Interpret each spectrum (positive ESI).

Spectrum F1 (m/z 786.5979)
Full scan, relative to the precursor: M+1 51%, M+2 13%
strong (>30%): 184.0728 [C5H15NO4P+]
medium (5-30%): 786.6031 [C44H85NO8P+ precursor] 185.0772
Ion formula C44H85NO8P+; adduct and structure open. Estimated probability 0.96. Observed at 286 s. CE 20.

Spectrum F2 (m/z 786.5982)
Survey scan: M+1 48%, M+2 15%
strong (>30%): 184.0735 [C5H15NO4P+]
medium (5-30%): 786.5978 [C44H85NO8P+ precursor] 185.0772
Ion formula C44H85NO8P+; adduct and structure open. Estimated probability 0.96. Observed at 284 s. CE 20.

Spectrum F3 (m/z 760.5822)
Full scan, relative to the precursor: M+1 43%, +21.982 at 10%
strong (>30%): 184.0732 [C5H15NO4P+]
medium (5-30%): 760.5803 [C42H83NO8P+ precursor] 185.0814 [C9H13O4+]
[M+H]+ of PC 34:1, C42H82NO8P (rule-based lipid annotation). Observed at 279 s. CE 20.

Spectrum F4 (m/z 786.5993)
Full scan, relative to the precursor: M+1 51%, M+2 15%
strong (>30%): 184.0731 [C5H15NO4P+]
medium (5-30%): 786.5997 [C44H85NO8P+ precursor] 185.0763
Ion formula C44H85NO8P+; adduct and structure open. Estimated probability 0.99. Observed at 279 s. CE 20.

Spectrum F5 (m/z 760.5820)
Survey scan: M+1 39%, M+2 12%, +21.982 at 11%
strong (>30%): 184.0728 [C5H15NO4P+]
medium (5-30%): 760.5814 [C42H83NO8P+ precursor]
weak (<5%): 185.0767 124.9961
phosphatidylcholine; PC 34:1; C42H82NO8P; [M+H]+. Observed at 284 s. CE 20.

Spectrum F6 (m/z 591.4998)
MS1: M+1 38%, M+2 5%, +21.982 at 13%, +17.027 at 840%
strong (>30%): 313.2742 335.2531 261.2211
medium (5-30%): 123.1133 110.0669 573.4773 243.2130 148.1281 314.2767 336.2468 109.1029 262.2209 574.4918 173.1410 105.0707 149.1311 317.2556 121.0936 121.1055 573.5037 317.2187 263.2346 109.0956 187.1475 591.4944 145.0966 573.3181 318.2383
Unassigned. Observed at 287 s. CE 20.

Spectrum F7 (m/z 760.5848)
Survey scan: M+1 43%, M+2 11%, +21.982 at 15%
strong (>30%): 184.0728 [C5H15NO4P+]
medium (5-30%): 760.5773 [C42H83NO8P+ precursor] 185.0739
weak (<5%): 186.0741
C42H83NO8P+; most likely C42H82NO8P as [M+H]+. No structure assigned. Estimated probability 0.98. Observed at 283 s. CE 20.

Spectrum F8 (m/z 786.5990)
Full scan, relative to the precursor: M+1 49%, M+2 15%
strong (>30%): 184.0731 [C5H15NO4P+] 786.5999 [C44H85NO8P+ precursor]
medium (5-30%): 185.0763
Ion formula C44H85NO8P+; adduct and structure open. Likely class: Glycerophospholipids. Estimated probability 0.99. Observed at 281 s. CE 20.

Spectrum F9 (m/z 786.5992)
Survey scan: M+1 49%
strong (>30%): 184.0730 [C5H15NO4P+]
medium (5-30%): 786.6021 [C44H85NO8P+ precursor] 185.0766
Ion formula C44H85NO8P+; adduct and structure open. Estimated probability 0.99. Observed at 282 s. CE 20.

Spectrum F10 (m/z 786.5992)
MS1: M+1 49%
strong (>30%): 184.0728 [C5H15NO4P+]
medium (5-30%): 786.5992 [C44H85NO8P+ precursor] 185.0751
weak (<5%): 185.0843
Ion formula C44H85NO8P+; adduct and structure open. Likely class: Glycerophospholipids. Estimated probability 1.00. Observed at 283 s. CE 20.

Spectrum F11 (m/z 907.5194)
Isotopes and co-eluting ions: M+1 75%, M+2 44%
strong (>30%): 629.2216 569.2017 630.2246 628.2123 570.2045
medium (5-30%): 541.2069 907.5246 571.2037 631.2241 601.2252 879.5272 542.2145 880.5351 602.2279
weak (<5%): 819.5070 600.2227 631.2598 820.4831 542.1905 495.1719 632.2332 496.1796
Unknown. Observed at 286 s. CE 20.

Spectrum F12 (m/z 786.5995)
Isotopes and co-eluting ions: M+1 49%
strong (>30%): 184.0736 [C5H15NO4P+]
medium (5-30%): 786.5947 [C44H85NO8P+ precursor]
weak (<5%): 185.0785
Fragments are those of a phosphatidylcholine. Mass fits PC 36:2, C44H84NO8P, as [M+H]+. Observed at 290 s. CE 20.

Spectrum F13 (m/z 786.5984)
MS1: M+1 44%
strong (>30%): 184.0730 [C5H15NO4P+]
medium (5-30%): 786.5976 [C44H85NO8P+ precursor]
weak (<5%): 185.0753
phosphatidylcholine; PC 36:2; C44H84NO8P; [M+H]+. Observed at 291 s. CE 20.

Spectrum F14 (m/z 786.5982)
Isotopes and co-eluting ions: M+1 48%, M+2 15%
strong (>30%): 184.0727 [C5H15NO4P+]
medium (5-30%): 786.5976 [C44H85NO8P+ precursor] 185.0748
Ion formula C44H85NO8P+; adduct and structure open. Estimated probability 0.96. Observed at 283 s. CE 20.

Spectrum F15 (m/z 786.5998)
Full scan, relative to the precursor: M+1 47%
strong (>30%): 184.0727 [C5H15NO4P+]
medium (5-30%): 786.5983 [C44H85NO8P+ precursor] 185.0774
Ion formula C44H85NO8P+; adduct and structure open. Estimated probability 0.96. Observed at 287 s. CE 20.

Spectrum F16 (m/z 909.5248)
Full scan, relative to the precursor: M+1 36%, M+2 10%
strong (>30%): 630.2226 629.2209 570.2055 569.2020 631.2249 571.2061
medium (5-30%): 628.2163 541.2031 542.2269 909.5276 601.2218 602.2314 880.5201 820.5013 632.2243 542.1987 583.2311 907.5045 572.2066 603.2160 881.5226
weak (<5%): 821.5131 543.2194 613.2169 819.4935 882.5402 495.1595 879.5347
Unknown. Observed at 287 s. CE 20.

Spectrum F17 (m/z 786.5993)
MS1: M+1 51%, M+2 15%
strong (>30%): 184.0734 [C5H15NO4P+]
medium (5-30%): 786.5981 [C44H85NO8P+ precursor] 185.0771
Ion formula C44H85NO8P+; adduct and structure open. Estimated probability 0.99. Observed at 280 s. CE 20.

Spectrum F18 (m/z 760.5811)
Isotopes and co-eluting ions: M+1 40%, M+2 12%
strong (>30%): 184.0737 [C5H15NO4P+]
weak (<5%): 185.0752 185.0857
Level 3: PC 34:1 | C42H82NO8P | [M+H]+. Sum composition; the individual chains are not resolved. Observed at 285 s. CE 20.

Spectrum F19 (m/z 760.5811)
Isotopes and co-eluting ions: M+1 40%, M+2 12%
strong (>30%): 184.0734 [C5H15NO4P+]
medium (5-30%): 760.5851 [C42H83NO8P+ precursor] 185.0790 185.0689
C42H83NO8P+; most likely C42H82NO8P as [M+H]+. No structure assigned. Likely class: Glycerophospholipids. Estimated probability 0.98. Observed at 286 s. CE 20.

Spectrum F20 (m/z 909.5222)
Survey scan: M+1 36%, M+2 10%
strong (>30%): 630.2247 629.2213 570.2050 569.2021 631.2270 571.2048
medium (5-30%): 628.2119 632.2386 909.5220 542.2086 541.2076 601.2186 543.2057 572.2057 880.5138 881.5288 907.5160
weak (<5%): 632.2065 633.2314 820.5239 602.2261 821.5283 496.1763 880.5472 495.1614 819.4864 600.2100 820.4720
Not annotated. Observed at 286 s. CE 20.

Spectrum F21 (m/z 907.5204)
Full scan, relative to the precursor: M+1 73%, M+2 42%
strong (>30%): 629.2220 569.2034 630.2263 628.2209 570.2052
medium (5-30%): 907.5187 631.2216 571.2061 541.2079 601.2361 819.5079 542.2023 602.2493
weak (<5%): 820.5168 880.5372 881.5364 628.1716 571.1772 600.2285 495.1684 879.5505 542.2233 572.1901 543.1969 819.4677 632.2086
Unassigned. Observed at 288 s. CE 20.

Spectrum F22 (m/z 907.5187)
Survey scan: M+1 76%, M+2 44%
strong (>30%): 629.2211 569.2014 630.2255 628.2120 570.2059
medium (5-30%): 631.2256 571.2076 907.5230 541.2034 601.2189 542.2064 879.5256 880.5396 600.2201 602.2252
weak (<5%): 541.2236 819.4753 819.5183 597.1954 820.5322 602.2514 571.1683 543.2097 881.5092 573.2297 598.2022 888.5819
No confident match or formula. Observed at 283 s. CE 20.

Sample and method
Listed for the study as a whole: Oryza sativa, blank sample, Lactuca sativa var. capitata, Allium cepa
Mass spectrometer: Waters Xevo G2 Q-Tof
Run details: organism: Cucumis melo; cultivar: Katsura ooshirouri; tissue: leaf, stem
Project: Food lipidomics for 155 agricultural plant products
